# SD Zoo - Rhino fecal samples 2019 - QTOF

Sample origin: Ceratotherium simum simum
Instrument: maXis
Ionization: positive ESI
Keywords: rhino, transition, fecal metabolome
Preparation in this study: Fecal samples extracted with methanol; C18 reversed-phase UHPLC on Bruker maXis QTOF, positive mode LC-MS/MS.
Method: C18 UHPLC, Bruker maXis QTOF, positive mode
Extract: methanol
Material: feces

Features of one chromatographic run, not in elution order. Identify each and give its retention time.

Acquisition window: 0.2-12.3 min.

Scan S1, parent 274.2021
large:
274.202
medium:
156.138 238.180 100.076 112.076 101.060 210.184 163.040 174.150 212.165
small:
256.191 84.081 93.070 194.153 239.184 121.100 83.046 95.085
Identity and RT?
Likely formula C14H27NO4 ([M+H]+, ion C14H28NO4+). tR 185 s.
Annotated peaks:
  m/z 274.202 precursor
  m/z 256.191 C14H26NO3+ (loss of H2O)
  m/z 238.180 C14H24NO2+ (loss of 2 H2O)
  m/z 212.165 C12H22NO2+ (loss of C2H6O2)
  m/z 210.184 C13H24NO+ (loss of CH2O2 + H2O)
  m/z 194.153 C12H20NO+ (loss of C2H8O3)
  m/z 174.150 C9H20NO2+ (loss of C5H8O2)
  m/z 156.138 C9H18NO+ (loss of C5H10O3)
  m/z 121.100 C9H13+ (loss of C5H15NO4)
  m/z 112.076 C6H10NO+ (loss of C8H18O3)
  m/z 101.060 C5H9O2+ (loss of C9H19NO2)
  m/z 100.076 C5H10NO+ (loss of C9H18O3)
  m/z 95.085 C7H11+ (loss of C7H17NO4)
  m/z 93.070 C7H9+ (loss of C7H19NO4)
  m/z 84.081 C5H10N+ (loss of C9H18O4)
Structure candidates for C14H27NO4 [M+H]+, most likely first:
  O=C(O)CCCCCCCCNCCCCC(=O)O (in silico), p=15%
  other, p=85%

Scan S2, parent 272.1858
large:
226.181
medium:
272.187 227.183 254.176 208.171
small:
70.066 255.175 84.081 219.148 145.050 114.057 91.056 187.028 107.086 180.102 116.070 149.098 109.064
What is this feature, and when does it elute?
Likely formula C14H25NO4 ([M+H]+, ion C14H26NO4+). tR 174 s.
Annotated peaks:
  m/z 272.187 precursor
  m/z 254.176 C14H24NO3+ (loss of H2O)
  m/z 226.181 C13H24NO2+ (loss of CH2O2)
  m/z 208.171 C13H22NO+ (loss of CH2O2 + H2O)
  m/z 70.066 C4H8N+

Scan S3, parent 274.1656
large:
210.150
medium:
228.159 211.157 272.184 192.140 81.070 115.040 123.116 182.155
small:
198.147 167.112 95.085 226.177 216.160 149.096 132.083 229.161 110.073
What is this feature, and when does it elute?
Likely formula C13H23NO5 ([M+H]+, ion C13H24NO5+). tR 161 s.
Annotated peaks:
  m/z 228.159 C12H22NO3+ (loss of CH2O2)
  m/z 216.160 C11H22NO3+ (loss of C2H2O2)
  m/z 210.150 C12H20NO2+ (loss of CH2O2 + H2O)
  m/z 192.140 C12H18NO+ (loss of CH6O4)
  m/z 182.155 C11H20NO+ (loss of C2H4O4)
  m/z 149.096 C10H13O+ (loss of C3H11NO4)
  m/z 132.083 C9H10N+ (loss of C4H14O5)
  m/z 123.116 C9H15+ (loss of C4H9NO5)
  m/z 115.040 C5H7O3+ (loss of C8H17NO2)
  m/z 95.085 C7H11+ (loss of C6H13NO5)
  m/z 81.070 C6H9+ (loss of C7H15NO5)

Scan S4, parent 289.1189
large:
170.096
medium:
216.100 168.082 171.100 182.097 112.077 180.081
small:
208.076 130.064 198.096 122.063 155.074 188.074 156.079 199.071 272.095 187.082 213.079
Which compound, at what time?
Likely formula C15H16N2O4 ([M+H]+, ion C15H17N2O4+). tR 157 s.
Annotated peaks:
  m/z 272.095 C15H14NO4+ (loss of NH3)
  m/z 208.076 C14H10NO+ (loss of CH7NO3)
  m/z 199.071 C8H11N2O4+ (loss of C7H6)
  m/z 182.097 C13H12N+ (loss of C2H5NO4)
  m/z 180.081 C13H10N+ (loss of C2H7NO4)
  m/z 170.096 C12H12N+ (loss of C3H5NO4)
  m/z 168.082 C12H10N+ (loss of C3H7NO4)
  m/z 112.077 C6H10NO+ (loss of C9H7NO3)
Structure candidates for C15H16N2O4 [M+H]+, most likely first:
  O=C(O)CCC1NC(C(=O)O)Cc2c1[nH]c1ccccc21, p=49%
  O=C(O)CCC1(C(=O)O)NCCc2c1[nH]c1ccccc21, p=9%
  other, p=42%

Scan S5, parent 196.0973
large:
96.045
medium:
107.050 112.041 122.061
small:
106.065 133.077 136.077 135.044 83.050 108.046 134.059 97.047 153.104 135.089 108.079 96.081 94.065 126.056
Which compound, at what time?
Ion formula C10H14NO3+; adduct and structure open. tR 24 s.
Annotated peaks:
  m/z 136.077 C8H10NO+ (loss of C2H4O2)
  m/z 135.044 C8H7O2+ (loss of C2H7NO)
  m/z 134.059 C8H8NO+ (loss of C2H6O2)
  m/z 126.056 C6H8NO2+ (loss of C4H6O)
  m/z 122.061 C7H8NO+ (loss of C3H6O2)
  m/z 112.041 C5H6NO2+ (loss of C5H8O)
  m/z 108.046 C6H6NO+ (loss of C4H8O2)
  m/z 107.050 C7H7O+ (loss of C3H7NO2)
  m/z 106.065 C7H8N+ (loss of C3H6O3)
  m/z 96.081 C6H10N+ (loss of C4H4O3)
  m/z 96.045 C5H6NO+ (loss of C5H8O2)
  m/z 94.065 C6H8N+ (loss of C4H6O3)
  m/z 83.050 C5H7O+ (loss of C5H7NO2)

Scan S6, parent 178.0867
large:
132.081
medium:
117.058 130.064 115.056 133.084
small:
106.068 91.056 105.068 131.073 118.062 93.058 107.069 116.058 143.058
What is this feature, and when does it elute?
Likely formula C10H11NO2 ([M+H]+, ion C10H12NO2+). tR 174 s.
Annotated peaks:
  m/z 132.081 C9H10N+ (loss of CH2O2)
  m/z 130.064 C9H8N+ (loss of CH4O2)
  m/z 115.056 C9H7+ (loss of CH5NO2)
  m/z 91.056 C7H7+ (loss of C3H5NO2)
Structure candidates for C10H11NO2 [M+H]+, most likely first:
  1,2,3,4-tetrahydroquinoline-2-carboxylic acid, O=C(O)C1CCc2ccccc2N1, p=44%
  1,2,3,4-tetrahydroquinolin-2-yl formate, O=COC1CCc2ccccc2N1, p=4%
  other, p=52%
